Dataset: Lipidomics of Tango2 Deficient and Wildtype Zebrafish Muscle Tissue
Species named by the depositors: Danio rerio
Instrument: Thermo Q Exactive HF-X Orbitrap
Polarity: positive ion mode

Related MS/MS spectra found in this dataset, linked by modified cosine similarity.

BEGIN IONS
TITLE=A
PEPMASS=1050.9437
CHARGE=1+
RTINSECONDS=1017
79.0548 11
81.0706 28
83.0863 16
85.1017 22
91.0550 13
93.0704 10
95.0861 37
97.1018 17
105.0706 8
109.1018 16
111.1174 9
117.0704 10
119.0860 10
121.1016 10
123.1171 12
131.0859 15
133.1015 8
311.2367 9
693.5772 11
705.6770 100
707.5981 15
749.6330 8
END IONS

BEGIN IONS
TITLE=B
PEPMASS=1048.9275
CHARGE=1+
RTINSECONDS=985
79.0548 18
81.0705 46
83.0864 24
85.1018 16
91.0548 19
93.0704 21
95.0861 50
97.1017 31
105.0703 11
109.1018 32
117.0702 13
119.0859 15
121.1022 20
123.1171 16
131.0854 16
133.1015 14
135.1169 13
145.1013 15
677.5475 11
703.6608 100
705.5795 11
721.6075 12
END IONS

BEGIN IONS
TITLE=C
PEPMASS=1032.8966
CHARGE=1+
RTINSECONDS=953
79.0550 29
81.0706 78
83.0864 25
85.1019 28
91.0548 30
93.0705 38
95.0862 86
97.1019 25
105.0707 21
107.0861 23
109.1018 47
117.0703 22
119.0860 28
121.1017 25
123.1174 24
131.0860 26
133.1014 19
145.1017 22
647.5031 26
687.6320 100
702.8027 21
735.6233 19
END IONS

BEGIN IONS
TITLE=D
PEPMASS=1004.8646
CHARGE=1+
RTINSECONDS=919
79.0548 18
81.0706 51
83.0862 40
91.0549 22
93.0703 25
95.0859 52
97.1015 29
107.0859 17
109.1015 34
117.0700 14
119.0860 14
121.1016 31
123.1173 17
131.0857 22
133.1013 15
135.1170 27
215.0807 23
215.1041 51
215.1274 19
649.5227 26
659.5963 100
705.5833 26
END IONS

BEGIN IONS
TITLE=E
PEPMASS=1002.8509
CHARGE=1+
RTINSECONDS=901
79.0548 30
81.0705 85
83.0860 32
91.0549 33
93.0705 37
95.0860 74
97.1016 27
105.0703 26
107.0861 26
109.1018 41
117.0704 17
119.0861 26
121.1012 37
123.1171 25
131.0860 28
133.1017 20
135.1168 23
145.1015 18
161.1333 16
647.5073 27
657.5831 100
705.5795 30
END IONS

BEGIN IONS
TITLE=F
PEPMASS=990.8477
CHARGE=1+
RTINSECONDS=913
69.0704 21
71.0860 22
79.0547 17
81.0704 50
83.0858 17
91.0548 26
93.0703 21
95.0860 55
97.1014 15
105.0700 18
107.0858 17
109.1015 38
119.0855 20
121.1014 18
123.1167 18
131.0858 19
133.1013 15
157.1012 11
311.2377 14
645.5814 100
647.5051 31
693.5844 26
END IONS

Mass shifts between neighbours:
C vs E: delta m/z 30.0457, +C2H6
B vs E: delta m/z 46.0766, +C3H10
D vs E: delta m/z 2.0137, +H2
C vs F: delta m/z 42.0489, +C3H6
A vs B: delta m/z 2.0162, +H2

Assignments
E: Level 3: TG 62:9 | C65H108O6 | [M+NH4]+. Only the total of carbons and double bonds is known.
C: Ion formula probably C67H118NO6+.
B: C68H122NO6+; most likely C68H118O6 as [M+NH4]+. No structure assigned. Class: Glycerolipids. Confidence 0.99.
D: [M+NH4]+ of TG 62:8, C65H110O6 (rule-based lipid annotation).
F: [M+NH4]+ of TG 61:8, C64H108O6 (rule-based lipid annotation). Sum composition; the individual chains are not resolved.
A: C68H124NO6+; most likely C68H120O6 as [M+NH4]+. No structure assigned. Class: Glycerolipids. Confidence 0.97.
